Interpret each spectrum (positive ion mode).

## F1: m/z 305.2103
81.0700 | 36 (C6H9+)
93.0699 | 21 (C7H9+)
95.0855 | 27 (C7H11+)
131.0855 | 21 (C10H11+)
159.1168 | 29 (C12H15+)
175.1480 | 28 (C13H19+)
227.1795 | 36 (C17H23+ (loss of C2H6O3))
251.1792 | 29 (C19H23+ (loss of 3 H2O))
269.1896 | 26 (C19H25O+ (loss of 2 H2O))
287.2000 | 100 (C19H27O2+ (loss of H2O))
-> Likely formula C19H28O3 ([M+H]+, ion C19H29O3+). Confidence 0.82. Retention 779 s.
Chance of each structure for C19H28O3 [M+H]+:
0.14 CC1CCC2C(C=CC(C)C2C=CC2CC(O)CC(=O)O2)C1
0.12 CC1CCC2C(=CC(O)C(C)C2CCC2CC=CC(=O)O2)C1
0.74 something else

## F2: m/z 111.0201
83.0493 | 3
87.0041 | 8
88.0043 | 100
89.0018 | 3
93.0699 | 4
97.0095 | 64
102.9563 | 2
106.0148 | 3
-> Unassigned. Retention 783 s.

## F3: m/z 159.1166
76.9332 | 10
91.0542 | 10 (C7H7+ (loss of C5H8))
105.0699 | 19 (C8H9+ (loss of C4H6))
114.0372 | 18
117.0698 | 32 (C9H9+ (loss of C3H6))
117.9595 | 17
129.0697 | 10 (C10H9+ (loss of C2H6))
131.0855 | 41 (C10H11+ (loss of C2H4))
144.0934 | 21 (C11H12+•)
159.1169 | 100 (C12H15+ (precursor))
-> The ion is C12H15+. Possibly formed in the source. Confidence 1.00. Retention 759 s.

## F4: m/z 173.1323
105.0697 | 3 (C8H9+ (loss of C5H8))
119.0855 | 13 (C9H11+ (loss of C4H6))
129.0697 | 4 (C10H9+ (loss of C3H8))
131.0855 | 29 (C10H11+ (loss of C3H6))
143.0855 | 12 (C11H11+ (loss of C2H6))
144.0933 | 6 (C11H12+•)
145.1012 | 26 (C11H13+ (loss of C2H4))
158.1090 | 32 (C12H14+•)
171.1167 | 3
173.1325 | 100 (C13H17+ (precursor))
-> The ion is C13H17+. Confidence 1.00. Retention 775 s.

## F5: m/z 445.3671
81.0700 | 43 (C6H9+)
83.0856 | 44 (C6H11+)
93.0699 | 26 (C7H9+)
95.0855 | 41 (C7H11+)
97.1012 | 31 (C7H13+)
107.0855 | 27 (C8H11+)
109.1011 | 24 (C8H13+)
139.0753 | 100 (C8H11O2+)
165.0909 | 25 (C10H13O2+)
445.3684 | 34 (C29H49O3+ (precursor))
-> The ion is C29H49O3+. Confidence 0.98. Retention 757 s.

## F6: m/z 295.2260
79.0544 | 37 (C6H7+)
81.0336 | 31 (C5H5O+)
81.0700 | 70 (C6H9+)
93.0699 | 53 (C7H9+)
95.0855 | 39 (C7H11+)
105.0699 | 32 (C8H9+)
107.0855 | 33 (C8H11+)
133.1012 | 30 (C10H13+)
151.1118 | 32 (C10H15O+)
277.2158 | 100 (C18H29O2+ (loss of H2O))
-> The ion is C18H31O3+. Confidence 1.00. Retention 754 s.

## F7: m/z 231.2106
79.0544 | 27 (C6H7+)
81.0700 | 26 (C6H9+)
91.0542 | 34 (C7H7+)
93.0699 | 38 (C7H9+)
105.0698 | 28 (C8H9+)
119.0855 | 26 (C9H11+)
133.1011 | 37 (C10H13+ (loss of C7H14))
147.1168 | 34 (C11H15+ (loss of C6H12))
161.1325 | 29 (C12H17+ (loss of C5H10))
231.2107 | 100 (C17H27+ (precursor))
-> The ion is C17H27+. Confidence 1.00. Retention 767 s.

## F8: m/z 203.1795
81.0700 | 26 (C6H9+)
93.0699 | 24 (C7H9+)
95.0855 | 34 (C7H11+)
105.0699 | 17 (C8H9+ (loss of C7H14))
107.0855 | 34 (C8H11+ (loss of C7H12))
109.1012 | 27 (C8H13+ (loss of C7H10))
121.1012 | 20 (C9H13+ (loss of C6H10))
133.1012 | 15 (C10H13+ (loss of C5H10))
147.1168 | 61 (C11H15+ (loss of C4H8))
203.1795 | 100 (C15H23+ (precursor))
-> The ion is C15H23+. Confidence 1.00. Retention 783 s.

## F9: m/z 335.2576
79.0544 | 22 (C6H7+)
81.0700 | 55 (C6H9+)
93.0699 | 31 (C7H9+)
95.0855 | 55 (C7H11+)
107.0855 | 22 (C8H11+)
109.1012 | 25 (C8H13+)
121.1012 | 20 (C9H13+)
135.1167 | 19 (C10H15+)
149.1326 | 14 (C11H17+)
335.2574 | 100 (C21H35O3+ (precursor))
-> The ion is C21H35O3+. Confidence 1.00. Retention 765 s.

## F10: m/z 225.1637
155.0853 | 6 (C12H11+ (loss of C5H10))
169.1012 | 26 (C13H13+ (loss of C4H8))
171.1167 | 3 (C13H15+ (loss of C4H6))
181.1009 | 4 (C14H13+ (loss of C3H8))
183.1167 | 16 (C14H15+ (loss of C3H6))
195.1168 | 3 (C15H15+ (loss of C2H6))
196.1246 | 3 (C15H16+•)
197.1324 | 6 (C15H17+ (loss of C2H4))
210.1403 | 3 (C16H18+•)
225.1639 | 100 (C17H21+ (precursor))
-> The ion is C17H21+. Confidence 0.99. Retention 775 s.

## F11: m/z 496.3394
71.0732 | 2
86.0965 | 34 (C5H12N+)
104.1070 | 93 (C5H14NO+)
124.9998 | 18 (C2H6O4P+)
184.0733 | 100 (C5H15NO4P+)
478.3290 | 8 (C24H49NO6P+ (loss of H2O))
496.3406 | 20 (C24H51NO7P+ (precursor))
-> Level 3: LPC 16:0 | C24H50NO7P | [M+H]+. The spectrum gives chain length, not branching or attachment site. Retention 768 s.

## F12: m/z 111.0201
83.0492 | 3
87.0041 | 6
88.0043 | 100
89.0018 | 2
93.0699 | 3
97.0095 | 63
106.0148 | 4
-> Not annotated. Retention 762 s.

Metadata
Sample origin: Ampelomyces
Mass spectrometer: Q Exactive
Method: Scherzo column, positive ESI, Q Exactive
Material: fungal Mycelia
Extract: methanol-water (1:1)
Title: Tomato Endophyte Positive Mode
Tags: Tomato, Endophyte
